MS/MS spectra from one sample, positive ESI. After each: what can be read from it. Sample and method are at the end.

{"title": "F1", "pepmass": 205.1223, "charge": "1+", "peak_list": {"95.0496": [14, "C6H7O+ loss of C7H10O"], "107.0495": [20, "C7H7O+ loss of C6H10O"], "107.0857": [6, "C8H11+ loss of C5H6O2"], "119.0860": [7, "C9H11+ loss of C4H6O2"], "121.0650": [29, "C8H9O+ loss of C5H8O"], "122.0728": [100, "C8H10O+•"], "131.0856": [7, "C10H11+ loss of C3H6O2"], "145.1012": 17, "159.1168": 22, "163.1116": [8, "C11H15O+ loss of C2H2O"], "177.0910": [7, "C11H13O2+ loss of C2H4"], "177.1275": [8, "C12H17O+ loss of CO"], "187.1117": [10, "C13H15O+ loss of H2O"], "205.1222": [97, "precursor"]}}
ID: Ion formula C13H17O2+; adduct and structure open. RT 9.0 min.

{"title": "F2", "pepmass": 293.1745, "charge": "1+", "peak_list": {"95.0861": [46, "C7H11+ loss of C10H14O4"], "107.0859": [43, "C8H11+ loss of C9H14O4"], "119.0858": [53, "C9H11+ loss of C8H14O4"], "145.1014": 50, "149.0962": [59, "C10H13O+ loss of C7H12O3"], "159.1167": 64, "173.1326": [44, "C13H17+ loss of C4H8O4"], "201.1639": [46, "C15H21+ loss of C2H4O4"], "215.1434": [45, "C15H19O+ loss of C2H6O3"], "229.1587": [72, "C16H21O+ loss of CH2O2 + H2O"], "233.1531": 48, "247.1696": [74, "C16H23O2+ loss of CH2O2"], "275.1645": [100, "C17H23O3+ loss of H2O"], "293.1753": [77, "precursor"]}}
ID: Ion formula C17H25O4+; adduct and structure open. RT 9.0 min.

{"title": "F3", "pepmass": 189.1273, "charge": "1+", "peak_list": {"105.0703": [7, "C8H9+ loss of C5H8O"], "119.0857": [9, "C9H11+ loss of C4H6O"], "133.1015": 5, "143.0856": [7, "C11H11+ loss of C2H6O"], "145.1010": 5, "147.0805": [12, "C10H11O+ loss of C3H6"], "147.1170": [6, "C11H15+ loss of C2H2O"], "156.0935": [3, "C12H12+•"], "161.0962": 11, "161.1328": [5, "C12H17+ loss of CO"], "171.0804": 5, "171.1171": [5, "C13H15+ loss of H2O"], "174.1040": [12, "C12H14O+•"], "189.1274": [100, "precursor"]}}
ID: Ion formula C13H17O+; adduct and structure open. RT 9.0 min.

{"title": "F4", "pepmass": 331.1902, "charge": "1+", "peak_list": {"95.0860": [17, "C7H11+"], "105.0704": [17, "C8H9+"], "107.0859": [20, "C8H11+"], "119.0857": [17, "C9H11+"], "157.1011": 18, "171.1167": [18, "C13H15+ loss of C7H12O4"], "197.1325": [19, "C15H17+ loss of C5H10O4"], "229.1225": [18, "C15H17O2+ loss of C5H10O2"], "271.1693": [22, "C18H23O2+ loss of C2H4O2"], "285.1850": [32, "C19H25O2+ loss of CH2O2"], "295.1693": [17, "C20H23O2+ loss of 2 H2O"], "313.1435": 21, "313.1800": [49, "C20H25O3+ loss of H2O"], "331.1904": [100, "precursor"]}}
ID: Ion formula C20H27O4+; adduct and structure open. RT 9.0 min.

{"title": "F5", "pepmass": 347.1852, "charge": "1+", "peak_list": {"93.0704": [42, "C7H9+"], "107.0859": [48, "C8H11+"], "119.0856": [41, "C9H11+"], "121.1010": 38, "133.1014": 41, "145.1010": 41, "159.1165": 39, "171.1168": [48, "C13H15+ loss of C7H12O5"], "269.1538": [49, "C18H21O2+ loss of C2H6O3"], "283.1695": [44, "C19H23O2+ loss of CH2O2 + H2O"], "287.1638": 38, "301.1800": [44, "C19H25O3+ loss of CH2O2"], "329.1747": [80, "C20H25O4+ loss of H2O"], "347.1868": [100, "precursor"]}}
ID: Ion formula C20H27O5+; adduct and structure open. RT 9.0 min.

{"title": "F6", "pepmass": 319.1903, "charge": "1+", "peak_list": {"95.0862": [32, "C7H11+"], "107.0859": [36, "C8H11+"], "119.0858": [34, "C9H11+"], "145.1013": 49, "157.1011": 37, "159.1171": 35, "171.1168": [39, "C13H15+ loss of C6H12O4"], "185.1323": [32, "C14H17+ loss of C5H10O4"], "217.1222": [32, "C14H17O2+ loss of C5H10O2"], "241.1224": [32, "C16H17O2+ loss of C3H10O2"], "259.1686": 44, "273.1852": [53, "C18H25O2+ loss of CH2O2"], "301.1804": [79, "C19H25O3+ loss of H2O"], "319.1903": [100, "precursor"]}}
ID: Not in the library, but it fragments like parthenolide (C=C1C(=O)OC2C1CCC(C)=CCCC1(C)OC21) offset by +70.0419 = +C4H6O. So [M+H]+ of C19H26O4. The link is tentative. RT 9.0 min.

{"title": "F7", "pepmass": 317.1748, "charge": "1+", "peak_list": {"107.0860": [23, "C8H11+"], "119.0857": [23, "C9H11+ loss of C10H14O4"], "133.1012": 19, "145.1010": 23, "157.1012": 22, "171.1166": [23, "C13H15+ loss of C6H10O4"], "211.1478": [23, "C16H19+ loss of C3H6O4"], "239.1429": [19, "C17H19O+ loss of C2H6O3"], "257.1542": [31, "C17H21O2+ loss of C2H4O2"], "271.1700": [42, "C18H23O2+ loss of CH2O2"], "281.2672": 31, "299.1647": [44, "C19H23O3+ loss of H2O"], "299.2007": 20, "317.1748": [100, "precursor"]}}
ID: Ion formula C19H25O4+; adduct and structure open. RT 9.0 min.

{"title": "F8", "pepmass": 305.1747, "charge": "1+", "peak_list": {"107.0859": [23, "C8H11+ loss of C10H14O4"], "119.0857": [20, "C9H11+ loss of C9H14O4"], "121.1014": 19, "145.1012": 22, "159.1169": 23, "171.1168": [25, "C13H15+ loss of C5H10O4"], "185.1328": [20, "C14H17+ loss of C4H8O4"], "187.1118": [19, "C13H15O+ loss of C5H10O3"], "241.1593": [21, "C17H21O+ loss of CH2O2 + H2O"], "245.1538": [24, "C16H21O2+ loss of C2H4O2"], "259.1693": [43, "C17H23O2+ loss of CH2O2"], "287.1643": [50, "C18H23O3+ loss of H2O"], "288.1680": 23, "305.1748": [100, "precursor"]}}
ID: Ion formula C18H25O4+; adduct and structure open. RT 9.0 min.

{"title": "F9", "pepmass": 361.2009, "charge": "1+", "peak_list": {"107.0859": [44, "C8H11+"], "119.0856": [40, "C9H11+"], "133.1010": 37, "145.1013": 33, "157.1008": 30, "159.1168": 41, "171.1166": [32, "C13H15+ loss of C8H14O5"], "241.1223": [36, "C16H17O2+ loss of C5H12O3"], "269.1537": [33, "C18H21O2+ loss of C3H8O3"], "283.1693": [34, "C19H23O2+ loss of C2H6O3"], "297.1850": [34, "C20H25O2+ loss of CH2O2 + H2O"], "343.1528": 31, "343.1907": [62, "C21H27O4+ loss of H2O"], "361.2007": [100, "precursor"]}}
ID: Ion formula C21H29O5+; adduct and structure open. RT 9.0 min.

{"title": "F10", "pepmass": 285.1848, "charge": "1+", "peak_list": {"95.0860": [8, "C7H11+ loss of C12H14O2"], "105.0703": [10, "C8H9+ loss of C11H16O2"], "119.0859": [10, "C9H11+ loss of C10H14O2"], "133.1012": 14, "157.1011": 12, "175.1116": [11, "C12H15O+ loss of C7H10O"], "183.1168": [9, "C14H15+ loss of C5H10O2"], "197.1330": [12, "C15H17+ loss of C4H8O2"], "209.1333": [9, "C16H17+ loss of C3H8O2"], "225.1278": [13, "C16H17O+ loss of C3H8O"], "239.1436": [9, "C17H19O+ loss of C2H6O"], "267.1385": 10, "267.1736": 8, "285.1852": [100, "precursor"]}}
ID: Ion formula C19H25O2+; adduct and structure open. RT 9.1 min.

{"title": "F11", "pepmass": 289.1797, "charge": "1+", "peak_list": {"119.0857": [29, "C9H11+ loss of C9H14O3"], "121.1015": 30, "145.1008": 24, "157.1012": 27, "159.1169": 27, "187.1119": 30, "215.1068": 28, "229.1225": 31, "229.1583": [30, "C16H21O+ loss of C2H4O2"], "243.1379": 26, "243.1742": [30, "C17H23O+ loss of CH2O2"], "271.1337": 23, "271.1694": [87, "C18H23O2+ loss of H2O"], "289.1798": [100, "precursor"]}}
ID: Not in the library, but it fragments like 3,8,12,16-tetramethyl-7,18-dioxatricyclo[13.3.0.06,8]octadeca-2,11,15-trien-17-one (CC1=CCCC2(C)OC2CCC(C)=CC2OC(=O)C(C)=C2CC1) offset by -28.0313 = -C2H4. Formula C18H24O3, [M+H]+. The link is tentative. RT 9.1 min.

{"title": "F12", "pepmass": 331.1903, "charge": "1+", "peak_list": {"105.0706": [19, "C8H9+"], "119.0858": [20, "C9H11+"], "121.1016": 19, "157.1012": 21, "171.1169": [43, "C13H15+ loss of C7H12O4"], "183.1171": [23, "C14H15+ loss of C6H12O4"], "185.1325": [20, "C14H17+ loss of C6H10O4"], "225.1279": [20, "C16H17O+ loss of C4H10O3"], "229.1225": [20, "C15H17O2+ loss of C5H10O2"], "271.1694": [31, "C18H23O2+ loss of C2H4O2"], "285.1847": [30, "C19H25O2+ loss of CH2O2"], "295.1691": [23, "C20H23O2+ loss of 2 H2O"], "313.1797": [54, "C20H25O3+ loss of H2O"], "331.1902": [100, "precursor"]}}
ID: Ion formula C20H27O4+; adduct and structure open. RT 9.1 min.

{"title": "F13", "pepmass": 305.1745, "charge": "1+", "peak_list": {"107.0859": [28, "C8H11+ loss of C10H14O4"], "121.1013": 25, "133.1014": 23, "145.1013": 22, "157.1011": 30, "159.1169": 25, "171.1169": [34, "C13H15+ loss of C5H10O4"], "185.1323": [25, "C14H17+ loss of C4H8O4"], "227.1431": [22, "C16H19O+ loss of C2H6O3"], "241.1587": [38, "C17H21O+ loss of CH2O2 + H2O"], "245.1528": 26, "259.1694": [48, "C17H23O2+ loss of CH2O2"], "287.1645": [68, "C18H23O3+ loss of H2O"], "305.1752": [100, "precursor"]}}
ID: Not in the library, but it fragments like parthenolide (C=C1C(=O)OC2C1CCC(C)=CCCC1(C)OC21) offset by +56.0262 = +C3H4O. Ion C18H25O4+, neutral C18H24O4. The link is tentative. RT 9.1 min.

{"title": "F14", "pepmass": 239.1277, "charge": "1+", "peak_list": {"83.0498": [14, "C5H7O+ loss of C8H12O3"], "105.0701": [6, "C8H9+ loss of C5H10O4"], "109.0652": [8, "C7H9O+ loss of C6H10O3"], "109.1014": [5, "C8H13+ loss of C5H6O4"], "119.0858": [7, "C9H11+ loss of C4H8O4"], "137.0963": [7, "C9H13O+ loss of C4H6O3"], "147.1169": [7, "C11H15+ loss of C2H4O4"], "155.0705": [10, "C8H11O3+ loss of C5H8O"], "165.0911": [100, "C10H13O2+ loss of C3H6O2"], "179.1066": [6, "C11H15O2+ loss of C2H4O2"], "207.1013": [11, "C12H15O3+ loss of CH4O"], "221.1167": 8, "221.1530": 10, "239.1247": 12}}
ID: C13H19O4+; most likely C13H18O4 as [M+H]+. No structure assigned. RT 9.2 min.

{"title": "F15", "pepmass": 205.1223, "charge": "1+", "peak_list": {"105.0703": [3, "C8H9+ loss of C5H8O2"], "107.0859": [3, "C8H11+ loss of C5H6O2"], "119.0858": [3, "C9H11+ loss of C4H6O2"], "131.0856": [4, "C10H11+ loss of C3H6O2"], "145.1012": 6, "149.0961": [6, "C10H13O+ loss of C3H4O"], "159.1169": 15, "163.0754": [3, "C10H11O2+ loss of C3H6"], "163.1119": [4, "C11H15O+ loss of C2H2O"], "172.0885": [4, "C12H12O+•"], "177.1276": [5, "C12H17O+ loss of CO"], "187.1118": [15, "C13H15O+ loss of H2O"], "190.0989": [18, "C12H14O2+•"], "205.1224": [100, "precursor"]}}
ID: Ion formula C13H17O2+; adduct and structure open. RT 9.2 min.

{"title": "F16", "pepmass": 303.1590, "charge": "1+", "peak_list": {"109.0652": [20, "C7H9O+ loss of C11H14O3"], "119.0859": [23, "C9H11+ loss of C9H12O4"], "137.0598": [76, "C8H9O2+ loss of C10H14O2"], "137.0962": [100, "C9H13O+ loss of C9H10O3"], "165.0547": [72, "C9H9O3+ loss of C9H14O"], "197.0808": [44, "C10H13O4+ loss of C8H10"], "198.0843": 87, "219.1015": [32, "C13H15O3+ loss of C5H8O"], "243.1380": [26, "C16H19O2+ loss of C2H4O2"], "254.1465": 37, "257.1535": [28, "C17H21O2+ loss of CH2O2"], "285.1486": [39, "C18H21O3+ loss of H2O"], "285.1849": 24, "303.1593": [98, "precursor"]}}
ID: Ion formula C18H23O4+; adduct and structure open. RT 9.2 min.

{"title": "F17", "pepmass": 287.1641, "charge": "1+", "peak_list": {"83.0498": [18, "C5H7O+"], "145.1012": 15, "149.0597": [40, "C9H9O2+ loss of C9H14O"], "149.0963": [14, "C10H13O+ loss of C8H10O2"], "157.1013": 15, "159.1169": 14, "171.1167": [13, "C13H15+ loss of C5H8O3"], "199.1115": [14, "C14H15O+ loss of C4H8O2"], "213.0910": [16, "C14H13O2+ loss of C4H10O"], "227.1067": [17, "C15H15O2+ loss of C3H8O"], "227.1427": [19, "C16H19O+ loss of C2H4O2"], "241.1584": [26, "C17H21O+ loss of CH2O2"], "269.1539": [33, "C18H21O2+ loss of H2O"], "287.1643": [100, "precursor"]}}
ID: Ion formula C18H23O3+; adduct and structure open. RT 9.2 min.

{"title": "F18", "pepmass": 289.1797, "charge": "1+", "peak_list": {"97.0652": [36, "C6H9O+ loss of C12H16O2"], "109.0651": [35, "C7H9O+ loss of C11H16O2"], "119.0857": [21, "C9H11+ loss of C9H14O3"], "133.1011": 20, "145.1011": 21, "159.1168": 20, "171.1168": [22, "C13H15+ loss of C5H10O3"], "187.1117": [22, "C13H15O+ loss of C5H10O2"], "229.1221": [24, "C15H17O2+ loss of C3H8O"], "229.1582": 23, "243.1377": [20, "C16H19O2+ loss of C2H6O"], "243.1742": [24, "C17H23O+ loss of CH2O2"], "271.1695": [51, "C18H23O2+ loss of H2O"], "289.1800": [100, "precursor"]}}
ID: Ion formula C18H25O3+; adduct and structure open. RT 9.2 min.

{"title": "F19", "pepmass": 373.2007, "charge": "1+", "peak_list": {"93.0704": [22, "C7H9+"], "105.0702": [21, "C8H9+"], "107.0858": [24, "C8H11+"], "109.0651": [33, "C7H9O+"], "119.0859": [21, "C9H11+"], "121.1015": 21, "131.0858": [21, "C10H11+"], "133.1014": 23, "145.1012": 22, "157.1008": 21, "171.1168": [21, "C13H15+"], "327.1959": [27, "C21H27O3+ loss of CH2O2"], "355.1913": [28, "C22H27O4+ loss of H2O"], "373.2012": [100, "precursor"]}}
ID: Ion formula C22H29O5+; adduct and structure open. RT 9.2 min.

{"title": "F20", "pepmass": 317.1746, "charge": "1+", "peak_list": {"81.0705": [6, "C6H9+"], "107.0858": [5, "C8H11+"], "119.0858": [6, "C9H11+ loss of C10H14O4"], "133.1011": 7, "137.0597": [14, "C8H9O2+ loss of C11H16O2"], "159.1168": 7, "161.0959": 7, "171.1166": [5, "C13H15+ loss of C6H10O4"], "211.1480": [5, "C16H19+ loss of C3H6O4"], "257.1538": [12, "C17H21O2+ loss of C2H4O2"], "261.1120": [7, "C15H17O4+ loss of C4H8"], "271.1695": [9, "C18H23O2+ loss of CH2O2"], "299.1642": [13, "C19H23O3+ loss of H2O"], "317.1747": [100, "precursor"]}}
ID: Ion formula C19H25O4+; adduct and structure open. RT 9.2 min.

{"title": "F21", "pepmass": 347.1852, "charge": "1+", "peak_list": {"107.0863": [30, "C8H11+"], "119.0860": [34, "C9H11+"], "121.1015": 29, "133.1014": 31, "145.1012": 31, "157.1013": 36, "171.1170": [31, "C13H15+ loss of C7H12O5"], "269.1536": [41, "C18H21O2+ loss of C2H6O3"], "283.1695": [33, "C19H23O2+ loss of CH2O2 + H2O"], "287.1644": [37, "C18H23O3+ loss of C2H4O2"], "301.1801": [36, "C19H25O3+ loss of CH2O2"], "311.1634": 30, "329.1748": [52, "C20H25O4+ loss of H2O"], "347.1848": [100, "precursor"]}}
ID: Ion formula C20H27O5+; adduct and structure open. RT 9.2 min.

{"title": "F22", "pepmass": 305.1746, "charge": "1+", "peak_list": {"81.0705": [26, "C6H9+"], "107.0859": [30, "C8H11+ loss of C10H14O4"], "119.0858": [29, "C9H11+ loss of C9H14O4"], "121.1016": 29, "133.1012": 27, "145.1015": 30, "157.1011": 28, "159.1170": 28, "241.1591": [25, "C17H21O+ loss of CH2O2 + H2O"], "245.1540": [34, "C16H21O2+ loss of C2H4O2"], "259.1689": 44, "287.1646": [61, "C18H23O3+ loss of H2O"], "287.2006": 42, "305.1749": [100, "precursor"]}}
ID: Ion formula C18H25O4+; adduct and structure open. RT 9.2 min.

{"title": "F23", "pepmass": 301.1799, "charge": "1+", "peak_list": {"93.0704": [26, "C7H9+"], "95.0497": [30, "C6H7O+"], "107.0859": [28, "C8H11+ loss of C11H14O3"], "113.0601": [52, "C6H9O2+ loss of C13H16O"], "135.0806": [26, "C9H11O+ loss of C10H14O2"], "143.0855": [31, "C11H11+ loss of C8H14O3"], "145.1013": 30, "157.1014": 32, "161.0962": 82, "255.1376": 30, "255.1742": [32, "C18H23O+ loss of CH2O2"], "283.1331": 32, "283.1692": [48, "C19H23O2+ loss of H2O"], "301.1799": [100, "precursor"]}}
ID: Ion formula C19H25O3+; adduct and structure open. RT 9.2 min.

{"title": "F24", "pepmass": 311.1852, "charge": "1+", "peak_list": {"91.0547": [18, "C7H7+"], "93.0704": 4, "95.0861": 4, "109.1015": [6, "C8H13+"], "111.0443": [5, "C6H7O2+"], "145.1011": 5, "153.0547": [11, "C8H9O3+ loss of C9H18O2"], "159.1166": 4, "181.0498": [4, "C9H9O4+ loss of C8H18O"], "191.1066": [8, "C12H15O2+ loss of C5H12O3"], "209.1172": [100, "C12H17O3+ loss of C5H10O2"], "237.1121": [89, "C13H17O4+ loss of C4H10O"], "255.1225": [19, "C13H19O5+ loss of C4H8"], "293.1769": 8}}
ID: Tentative composition C17H27O5+. RT 9.2 min.

{"title": "F25", "pepmass": 354.1909, "charge": "1+", "peak_list": {"81.0705": [48, "C6H9+"], "93.0703": [38, "C7H9+"], "119.0859": [45, "C9H11+"], "131.0859": [36, "C10H11+"], "165.0910": [89, "C10H13O2+ loss of C8H15NO4"], "171.1170": [43, "C13H15+ loss of C5H13NO6"], "175.0752": [35, "C11H11O2+ loss of C7H17NO4"], "213.1276": [61, "C15H17O+ loss of C3H11NO5"], "231.1382": [100, "C15H19O2+ loss of C3H9NO4"], "241.1228": [47, "C16H17O2+ loss of C2H11NO4"], "259.1331": [85, "C16H19O3+ loss of C2H9NO3"], "277.1436": [78, "C16H21O4+ loss of C2H7NO2"], "319.1902": 47, "337.1635": 34}}
ID: C18H28NO6+; most likely C18H24O6 as [M+NH4]+. No structure assigned. RT 9.3 min.

{"title": "F26", "pepmass": 205.1223, "charge": "1+", "peak_list": {"105.0703": [6, "C8H9+ loss of C5H8O2"], "107.0860": [4, "C8H11+ loss of C5H6O2"], "117.0701": [4, "C9H9+ loss of C4H8O2"], "119.0859": [6, "C9H11+ loss of C4H6O2"], "131.0856": [8, "C10H11+ loss of C3H6O2"], "135.0802": [4, "C9H11O+ loss of C4H6O"], "145.1012": 12, "149.0233": 7, "159.1169": 43, "163.0755": [4, "C10H11O2+ loss of C3H6"], "163.1118": [7, "C11H15O+ loss of C2H2O"], "177.1271": [5, "C12H17O+ loss of CO"], "187.1118": [29, "C13H15O+ loss of H2O"], "205.1223": [100, "precursor"]}}
ID: Ion formula C13H17O2+; adduct and structure open. RT 9.3 min.

{"title": "F27", "pepmass": 303.1591, "charge": "1+", "peak_list": {"119.0857": [25, "C9H11+ loss of C9H12O4"], "145.1012": 24, "149.0597": [24, "C9H9O2+ loss of C9H14O2"], "157.1011": 22, "159.1170": 25, "171.1167": [29, "C13H15+ loss of C5H8O4"], "183.1169": [25, "C14H15+ loss of C4H8O4"], "197.1328": [23, "C15H17+ loss of C3H6O4"], "239.1435": [23, "C17H19O+ loss of CH2O2 + H2O"], "243.1379": [36, "C16H19O2+ loss of C2H4O2"], "257.1537": [51, "C17H21O2+ loss of CH2O2"], "285.1489": [40, "C18H21O3+ loss of H2O"], "285.1847": 35, "303.1590": [100, "precursor"]}}
ID: Ion formula C18H23O4+; adduct and structure open. RT 9.3 min.

{"title": "F28", "pepmass": 287.1642, "charge": "1+", "peak_list": {"107.0859": [13, "C8H11+ loss of C10H12O3"], "109.0651": [15, "C7H9O+ loss of C11H14O2"], "119.0857": [15, "C9H11+ loss of C9H12O3"], "121.1013": 15, "145.1012": 16, "157.1010": 16, "173.0962": 13, "185.1326": [13, "C14H17+ loss of C4H6O3"], "203.1070": [27, "C13H15O2+ loss of C5H8O"], "227.1067": [13, "C15H15O2+ loss of C3H8O"], "227.1428": [29, "C16H19O+ loss of C2H4O2"], "241.1585": [19, "C17H21O+ loss of CH2O2"], "269.1539": [31, "C18H21O2+ loss of H2O"], "287.1641": [100, "precursor"]}}
ID: Ion formula C18H23O3+; adduct and structure open. RT 9.3 min.

{"title": "F29", "pepmass": 309.1697, "charge": "1+", "peak_list": {"109.1016": [3, "C8H13+"], "207.1015": 15, "263.1641": [100, "C16H23O3+ loss of CH2O2"], "291.1591": [95, "C17H23O4+ loss of H2O"], "309.1712": [10, "precursor"]}}
ID: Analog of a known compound (CC(C(=O)O)=C1CCC2(C)CCC(O)C(C)C2C1=O); mass difference +42.0106, +C2H2O. Ion C17H25O5+, neutral C17H24O5. The scaffold is a hypothesis. RT 9.3 min.

{"title": "F30", "pepmass": 289.1798, "charge": "1+", "peak_list": {"109.0651": [21, "C7H9O+ loss of C11H16O2"], "119.0857": [19, "C9H11+ loss of C9H14O3"], "121.1015": 19, "133.1012": 20, "151.0753": [42, "C9H11O2+ loss of C9H14O"], "159.1170": 21, "171.1168": [18, "C13H15+ loss of C5H10O3"], "187.1118": [21, "C13H15O+ loss of C5H10O2"], "215.1066": [22, "C14H15O2+ loss of C4H10O"], "229.1218": 25, "229.1587": [20, "C16H21O+ loss of C2H4O2"], "243.1744": [26, "C17H23O+ loss of CH2O2"], "271.1690": [52, "C18H23O2+ loss of H2O"], "289.1793": [100, "precursor"]}}
ID: Ion formula C18H25O3+; adduct and structure open. RT 9.3 min.

{"title": "F31", "pepmass": 373.2011, "charge": "1+", "peak_list": {"93.0703": [23, "C7H9+"], "95.0860": [22, "C7H11+"], "105.0704": [24, "C8H9+"], "107.0860": [29, "C8H11+"], "109.1014": [27, "C8H13+"], "119.0857": [31, "C9H11+"], "145.1016": 23, "147.0806": [22, "C10H11O+"], "157.1011": 28, "295.1692": [22, "C20H23O2+ loss of C2H6O3"], "309.1855": [25, "C21H25O2+ loss of CH2O2 + H2O"], "327.1957": [26, "C21H27O3+ loss of CH2O2"], "355.1905": [37, "C22H27O4+ loss of H2O"], "373.2000": [100, "precursor"]}}
ID: Ion formula C22H29O5+; adduct and structure open. RT 9.3 min.

{"title": "F32", "pepmass": 263.1640, "charge": "1+", "peak_list": {"95.0860": [30, "C7H11+ loss of C9H12O3"], "107.0859": [27, "C8H11+ loss of C8H12O3"], "119.0857": [29, "C9H11+ loss of C7H12O3"], "121.1014": 25, "133.1011": 25, "159.1170": 31, "161.0960": 29, "189.0913": [26, "C12H13O2+ loss of C4H10O"], "203.1067": [48, "C13H15O2+ loss of C3H8O"], "203.1429": [31, "C14H19O+ loss of C2H4O2"], "217.1588": [25, "C15H21O+ loss of CH2O2"], "231.1016": 45, "245.1535": [48, "C16H21O2+ loss of H2O"], "263.1644": [100, "precursor"]}}
ID: Ion formula C16H23O3+; adduct and structure open. RT 9.3 min.

{"title": "F33", "pepmass": 335.1851, "charge": "1+", "peak_list": {"95.0860": [71, "C7H11+"], "107.0858": [75, "C8H11+"], "119.0857": [71, "C9H11+"], "121.1016": 59, "145.1013": 55, "159.1170": 60, "171.1169": [60, "C13H15+ loss of C6H12O5"], "257.1539": [70, "C17H21O2+ loss of C2H6O3"], "299.1640": [55, "C19H23O3+ loss of 2 H2O"], "303.1593": [55, "C18H23O4+ loss of CH4O"], "317.1377": 71, "317.1748": [81, "C19H25O4+ loss of H2O"], "317.2114": 67, "335.1850": [100, "precursor"]}}
ID: Ion formula C19H27O5+; adduct and structure open. RT 9.3 min.

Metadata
Source given for the study: environmental samples
Mass spectrometer: Q Exactive
Preparation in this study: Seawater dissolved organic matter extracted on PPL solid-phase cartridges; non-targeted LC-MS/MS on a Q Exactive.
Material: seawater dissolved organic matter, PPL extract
Extract: PPL solid-phase extraction
Setting: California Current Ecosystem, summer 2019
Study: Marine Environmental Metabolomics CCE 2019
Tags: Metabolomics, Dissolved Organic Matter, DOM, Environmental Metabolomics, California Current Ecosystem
